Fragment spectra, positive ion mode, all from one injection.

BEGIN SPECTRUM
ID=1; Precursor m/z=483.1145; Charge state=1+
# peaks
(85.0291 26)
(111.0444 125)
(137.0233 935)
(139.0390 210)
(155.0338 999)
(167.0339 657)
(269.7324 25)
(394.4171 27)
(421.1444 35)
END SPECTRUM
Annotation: Ion C21H23O13+, likely [M+H]+ of C21H22O13; structure open. Confidence 0.93. It comes off at 3.7 min.
Peak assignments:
111.0444 C6H7O2+
137.0233 C7H5O3+
139.0390 C7H7O3+
155.0338 C7H7O4+
167.0339 C8H7O4+

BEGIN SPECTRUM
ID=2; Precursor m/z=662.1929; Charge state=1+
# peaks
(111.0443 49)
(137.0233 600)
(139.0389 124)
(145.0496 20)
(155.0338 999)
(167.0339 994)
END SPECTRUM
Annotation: Ion C27H36NO18+, likely [M+NH4]+ of C27H32O18; structure open. Confidence 0.94. It comes off at 3.7 min.
Peak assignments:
111.0443 C6H7O2+
137.0233 C7H5O3+
139.0389 C7H7O3+
155.0338 C7H7O4+
167.0339 C8H7O4+

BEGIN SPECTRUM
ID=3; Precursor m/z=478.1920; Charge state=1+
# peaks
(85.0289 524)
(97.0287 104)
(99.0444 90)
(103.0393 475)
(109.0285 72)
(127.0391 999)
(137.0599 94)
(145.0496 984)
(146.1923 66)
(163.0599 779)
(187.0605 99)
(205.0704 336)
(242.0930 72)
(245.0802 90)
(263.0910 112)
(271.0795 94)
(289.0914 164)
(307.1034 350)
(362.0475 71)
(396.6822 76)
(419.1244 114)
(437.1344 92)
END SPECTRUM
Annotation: Ion C20H32NO12+, likely [M+NH4]+ of C20H28O12; structure open. Confidence 0.98. It comes off at 3.7 min.
Peak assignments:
85.0289 C4H5O2+
97.0287 C5H5O2+
99.0444 C5H7O2+
103.0393 C4H7O3+
109.0285 C6H5O2+
127.0391 C6H7O3+
137.0599 C8H9O2+
145.0496 C6H9O4+
163.0599 C6H11O5+
187.0605 C8H11O5+
205.0704 C8H13O6+
245.0802 C14H13O4+
289.0914 C12H17O8+ (loss of C8H15NO4)
307.1034 C12H19O9+ (loss of C8H13NO3)

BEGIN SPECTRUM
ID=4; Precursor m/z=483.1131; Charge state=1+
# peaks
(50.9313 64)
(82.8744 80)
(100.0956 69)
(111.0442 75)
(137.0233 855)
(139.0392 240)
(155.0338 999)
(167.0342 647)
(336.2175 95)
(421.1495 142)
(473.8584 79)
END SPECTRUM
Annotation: Ion C21H23O13+, likely [M+H]+ of C21H22O13; structure open. Confidence 0.92. It comes off at 3.7 min.
Peak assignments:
111.0442 C6H7O2+
137.0233 C7H5O3+
139.0392 C7H7O3+
155.0338 C7H7O4+
167.0342 C8H7O4+

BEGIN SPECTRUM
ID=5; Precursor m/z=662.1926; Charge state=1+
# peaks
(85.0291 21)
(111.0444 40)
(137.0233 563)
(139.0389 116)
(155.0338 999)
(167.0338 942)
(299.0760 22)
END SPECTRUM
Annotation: Ion C27H36NO18+, likely [M+NH4]+ of C27H32O18; structure open. Confidence 0.94. It comes off at 3.7 min.
Peak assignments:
111.0444 C6H7O2+
137.0233 C7H5O3+
139.0389 C7H7O3+
155.0338 C7H7O4+
167.0338 C8H7O4+

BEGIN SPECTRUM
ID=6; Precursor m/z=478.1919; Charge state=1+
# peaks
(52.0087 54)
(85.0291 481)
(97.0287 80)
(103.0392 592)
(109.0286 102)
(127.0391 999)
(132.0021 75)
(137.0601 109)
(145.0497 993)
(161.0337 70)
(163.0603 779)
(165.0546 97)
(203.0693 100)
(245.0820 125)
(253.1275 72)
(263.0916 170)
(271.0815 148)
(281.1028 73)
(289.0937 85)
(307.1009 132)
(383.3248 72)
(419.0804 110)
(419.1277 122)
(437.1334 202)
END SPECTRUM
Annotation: Ion C20H32NO12+, likely [M+NH4]+ of C20H28O12; structure open. Confidence 0.97. It comes off at 3.8 min.
Peak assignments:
85.0291 C4H5O2+
97.0287 C5H5O2+
103.0392 C4H7O3+
109.0286 C6H5O2+
127.0391 C6H7O3+
137.0601 C8H9O2+
145.0497 C6H9O4+
163.0603 C6H11O5+
165.0546 C9H9O3+
245.0820 C14H13O4+
253.1275 C10H21O7+
271.0815 C12H15O7+
281.1028 C14H17O6+ (loss of C6H15NO6)

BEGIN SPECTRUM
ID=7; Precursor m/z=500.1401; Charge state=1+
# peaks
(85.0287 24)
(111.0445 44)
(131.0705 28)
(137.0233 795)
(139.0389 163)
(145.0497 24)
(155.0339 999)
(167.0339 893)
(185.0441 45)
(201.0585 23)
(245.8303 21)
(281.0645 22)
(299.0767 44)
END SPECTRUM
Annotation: Ion C21H26NO13+, likely [M+NH4]+ of C21H22O13; structure open. Confidence 0.99. It comes off at 3.8 min.
Peak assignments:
111.0445 C6H7O2+
137.0233 C7H5O3+
139.0389 C7H7O3+
155.0339 C7H7O4+
167.0339 C8H7O4+
185.0441 C8H9O5+
299.0767 C13H15O8+
Chance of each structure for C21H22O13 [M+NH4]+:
O=C(O)Cc1c(O)cc(OC2OC(CO)C(O)C(O)C2O)cc1OC(=O)c1ccc(O)c(O)c1: 0.15
O=C(O)Cc1c(O)cc(O)cc1OC1OC(COC(=O)c2ccc(O)c(O)c2)C(O)C(O)C1O (in silico): 0.04
other: 0.81

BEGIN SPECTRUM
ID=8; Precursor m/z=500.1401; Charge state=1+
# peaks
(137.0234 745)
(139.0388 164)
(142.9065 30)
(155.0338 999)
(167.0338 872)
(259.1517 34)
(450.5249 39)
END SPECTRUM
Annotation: Ion C21H26NO13+, likely [M+NH4]+ of C21H22O13; structure open. Confidence 0.99. It comes off at 3.8 min.
Peak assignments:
137.0234 C7H5O3+
139.0388 C7H7O3+
155.0338 C7H7O4+
167.0338 C8H7O4+
Chance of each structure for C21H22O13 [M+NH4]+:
O=C(O)Cc1c(O)cc(OC2OC(CO)C(O)C(O)C2O)cc1OC(=O)c1ccc(O)c(O)c1: 0.15
O=C(O)Cc1c(O)cc(O)cc1OC1OC(COC(=O)c2ccc(O)c(O)c2)C(O)C(O)C1O (in silico): 0.04
other: 0.81

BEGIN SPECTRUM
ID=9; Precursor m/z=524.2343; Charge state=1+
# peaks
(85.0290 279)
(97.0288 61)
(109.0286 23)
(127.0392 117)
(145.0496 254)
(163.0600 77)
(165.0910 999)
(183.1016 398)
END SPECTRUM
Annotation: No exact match. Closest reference: jasminoside R, CC1=C(C(=O)OC2OC(COC3OC(CO)C(O)C(O)C3O)C(O)C(O)C2O)C(C)(C)CC=C1 ([M+NH4]+ 508.2389), shifted by +15.9949 (+O). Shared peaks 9, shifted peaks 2. Formula C22H34O13, [M+NH4]+. Probably an extra oxygen (hydroxylated or oxidized form); the site is not known. The formula is firmer than the structure. It comes off at 3.8 min.
Peak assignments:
85.0290 C4H5O2+
97.0288 C5H5O2+
109.0286 C6H5O2+
127.0392 C6H7O3+
145.0496 C6H9O4+
163.0600 C6H11O5+
165.0910 C10H13O2+
183.1016 C10H15O3+

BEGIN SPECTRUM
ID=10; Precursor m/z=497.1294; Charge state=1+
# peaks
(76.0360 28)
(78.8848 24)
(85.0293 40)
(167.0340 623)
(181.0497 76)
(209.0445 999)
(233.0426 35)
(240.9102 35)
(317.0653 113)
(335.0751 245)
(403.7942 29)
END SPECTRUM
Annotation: Ion C22H25O13+, likely [M+H]+ of C22H24O13; structure open. Confidence 0.97. It comes off at 3.8 min.
Peak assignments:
85.0293 C4H5O2+
167.0340 C8H7O4+
181.0497 C9H9O4+
209.0445 C10H9O5+
317.0653 C16H13O7+ (loss of C6H12O6)
Chance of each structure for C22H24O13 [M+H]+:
Cc1c(O)cc2c(c1O)C(=O)C(O)C(c1cc(O)c(O)c(OC3OC(CO)C(O)C(O)C3O)c1)O2: 0.26
other: 0.74

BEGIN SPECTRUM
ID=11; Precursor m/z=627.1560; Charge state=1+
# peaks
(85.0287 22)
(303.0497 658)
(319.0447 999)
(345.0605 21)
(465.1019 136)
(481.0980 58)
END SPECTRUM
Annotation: Ion C27H31O17+, likely [M+H]+ of C27H30O17; structure open. Confidence 0.97. It comes off at 3.8 min.
Peak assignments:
303.0497 C15H11O7+
319.0447 C15H11O8+
465.1019 C21H21O12+ (loss of C6H10O5)
481.0980 C21H21O13+ (loss of C6H10O4)

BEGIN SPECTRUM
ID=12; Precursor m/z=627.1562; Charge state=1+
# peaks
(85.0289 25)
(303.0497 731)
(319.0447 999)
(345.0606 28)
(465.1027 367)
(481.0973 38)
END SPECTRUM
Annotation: Ion C27H31O17+, likely [M+H]+ of C27H30O17; structure open. Class: Flavonoids. Confidence 0.96. It comes off at 3.8 min.
Peak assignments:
303.0497 C15H11O7+
319.0447 C15H11O8+
465.1027 C21H21O12+ (loss of C6H10O5)

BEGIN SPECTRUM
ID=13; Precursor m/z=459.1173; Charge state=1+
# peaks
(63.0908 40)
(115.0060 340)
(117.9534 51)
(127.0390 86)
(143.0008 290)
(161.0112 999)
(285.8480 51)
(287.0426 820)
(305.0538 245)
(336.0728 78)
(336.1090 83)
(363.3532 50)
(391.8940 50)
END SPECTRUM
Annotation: No confident match or formula. It comes off at 3.8 min.

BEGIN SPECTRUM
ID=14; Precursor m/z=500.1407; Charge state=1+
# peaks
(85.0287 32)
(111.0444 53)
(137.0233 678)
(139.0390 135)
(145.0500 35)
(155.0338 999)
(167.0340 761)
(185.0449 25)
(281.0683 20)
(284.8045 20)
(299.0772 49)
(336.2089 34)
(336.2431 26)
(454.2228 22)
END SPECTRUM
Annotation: Ion C21H26NO13+, likely [M+NH4]+ of C21H22O13; structure open. Confidence 0.99. It comes off at 3.8 min.
Peak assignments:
111.0444 C6H7O2+
137.0233 C7H5O3+
139.0390 C7H7O3+
155.0338 C7H7O4+
167.0340 C8H7O4+
299.0772 C13H15O8+
Chance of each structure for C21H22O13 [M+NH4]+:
O=C(O)Cc1c(O)cc(OC2OC(CO)C(O)C(O)C2O)cc1OC(=O)c1ccc(O)c(O)c1: 0.15
O=C(O)Cc1c(O)cc(O)cc1OC1OC(COC(=O)c2ccc(O)c(O)c2)C(O)C(O)C1O (in silico): 0.04
other: 0.81

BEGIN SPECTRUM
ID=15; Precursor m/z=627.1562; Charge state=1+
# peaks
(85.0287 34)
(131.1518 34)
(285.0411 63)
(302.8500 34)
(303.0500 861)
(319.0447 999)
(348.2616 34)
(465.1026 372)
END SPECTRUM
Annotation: Ion C27H31O17+, likely [M+H]+ of C27H30O17; structure open. Confidence 0.96. It comes off at 3.9 min.
Peak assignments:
303.0500 C15H11O7+
319.0447 C15H11O8+
465.1026 C21H21O12+ (loss of C6H10O5)

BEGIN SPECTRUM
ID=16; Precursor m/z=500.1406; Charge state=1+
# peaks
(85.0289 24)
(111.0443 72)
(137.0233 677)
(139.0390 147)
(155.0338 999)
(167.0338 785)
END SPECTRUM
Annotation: Ion C21H26NO13+, likely [M+NH4]+ of C21H22O13; structure open. Confidence 0.99. It comes off at 3.9 min.
Peak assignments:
111.0443 C6H7O2+
137.0233 C7H5O3+
139.0390 C7H7O3+
155.0338 C7H7O4+
167.0338 C8H7O4+
Chance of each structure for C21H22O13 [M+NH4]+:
O=C(O)Cc1c(O)cc(OC2OC(CO)C(O)C(O)C2O)cc1OC(=O)c1ccc(O)c(O)c1: 0.15
O=C(O)Cc1c(O)cc(O)cc1OC1OC(COC(=O)c2ccc(O)c(O)c2)C(O)C(O)C1O (in silico): 0.04
other: 0.81

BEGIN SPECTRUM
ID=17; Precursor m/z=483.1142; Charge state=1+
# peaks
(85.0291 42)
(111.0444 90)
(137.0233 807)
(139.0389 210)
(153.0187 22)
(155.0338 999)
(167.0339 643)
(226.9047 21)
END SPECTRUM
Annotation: The ion is C21H23O13+. Confidence 0.97. It comes off at 3.9 min.
Peak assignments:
85.0291 C4H5O2+
111.0444 C6H7O2+
137.0233 C7H5O3+
139.0389 C7H7O3+
155.0338 C7H7O4+
167.0339 C8H7O4+

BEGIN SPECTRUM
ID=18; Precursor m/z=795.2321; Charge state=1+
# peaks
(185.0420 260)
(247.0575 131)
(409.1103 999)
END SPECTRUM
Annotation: The ion is C34H44NaO20+. Confidence 0.97. It comes off at 3.9 min.
Peak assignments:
185.0420 C6H10NaO5+
247.0575 C11H12NaO5+
409.1103 C17H22NaO10+

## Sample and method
Organism: Aechmea nudicaulis
Mass spectrometer: Orbitrap Fusion
Material: leaf
Setting: botanical garden, adult live plants
Title: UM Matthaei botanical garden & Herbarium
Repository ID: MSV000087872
